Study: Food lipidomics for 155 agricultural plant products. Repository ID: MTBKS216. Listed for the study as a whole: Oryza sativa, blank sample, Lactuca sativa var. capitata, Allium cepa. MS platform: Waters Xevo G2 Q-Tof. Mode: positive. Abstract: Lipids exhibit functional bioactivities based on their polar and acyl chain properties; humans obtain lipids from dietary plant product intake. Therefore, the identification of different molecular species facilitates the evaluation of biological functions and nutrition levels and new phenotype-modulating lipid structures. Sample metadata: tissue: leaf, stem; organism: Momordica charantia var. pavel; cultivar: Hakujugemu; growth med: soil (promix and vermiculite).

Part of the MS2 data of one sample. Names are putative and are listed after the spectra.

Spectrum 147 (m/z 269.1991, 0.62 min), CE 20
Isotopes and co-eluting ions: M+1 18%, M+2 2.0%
tall (above 25% of base peak): 168.0762 184.0990
medium (5-25%): 107.0582 118.0644 [C8H8N+ (C10H17N lost)] 167.0683 169.0793 183.0809 183.0906 [C12H11N2+ (C6H14 lost)] 185.0952 185.1068 [C12H13N2+ (C6H12 lost)] 185.1228 186.1144
short (below 5%): 120.0754 129.0727 131.0717 163.8239 166.0569 197.1015 210.1045 211.1200 212.1251
Spectrum 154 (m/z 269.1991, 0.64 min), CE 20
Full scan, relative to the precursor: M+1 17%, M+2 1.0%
tall (above 25% of base peak): 184.0991
medium (5-25%): 166.0665 183.0933 [C12H11N2+ (C6H14 lost)] 185.0964 185.1084 [C12H13N2+ (C6H12 lost)] 211.1171 212.1294
short (below 5%): 107.0604 108.0656 167.0663 183.0857 186.1127 210.1181
Spectrum 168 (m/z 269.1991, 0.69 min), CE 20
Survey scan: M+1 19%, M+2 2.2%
tall (above 25% of base peak): 184.0999
medium (5-25%): 156.0782 166.0675 183.0797 183.0930 [C12H11N2+ (C6H14 lost)] 185.0981 185.1077 [C12H13N2+ (C6H12 lost)] 185.1191 211.1200
short (below 5%): 107.0617 [C6H7N2+ (C12H18 lost)] 118.0654 151.0516 154.1296 168.0819 [C12H10N+ (C6H15N lost)] 169.0776 169.0892 182.1010 186.1128

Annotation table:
147 (269.1991): 6PPD, CC(C)CC(C)Nc1ccc(Nc2ccccc2)cc1; C18H24N2, [M+H]+. No standard was run. Class: Organonitrogen compounds.
Ranked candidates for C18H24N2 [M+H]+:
6PPD, CC(C)CC(C)Nc1ccc(Nc2ccccc2)cc1: 95%
not listed: 5%
154 (269.1991): Likely formula C18H24N2 ([M+H]+, ion C18H25N2+). Class: Organonitrogen compounds.
Ranked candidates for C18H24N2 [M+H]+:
6PPD, CC(C)CC(C)Nc1ccc(Nc2ccccc2)cc1: 33%
not listed: 67%
168 (269.1991): 6PPD, CC(C)CC(C)Nc1ccc(Nc2ccccc2)cc1; C18H24N2, [M+H]+. No standard was run. Class: Organonitrogen compounds.
Ranked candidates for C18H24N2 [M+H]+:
6PPD, CC(C)CC(C)Nc1ccc(Nc2ccccc2)cc1: 92%
not listed: 8%
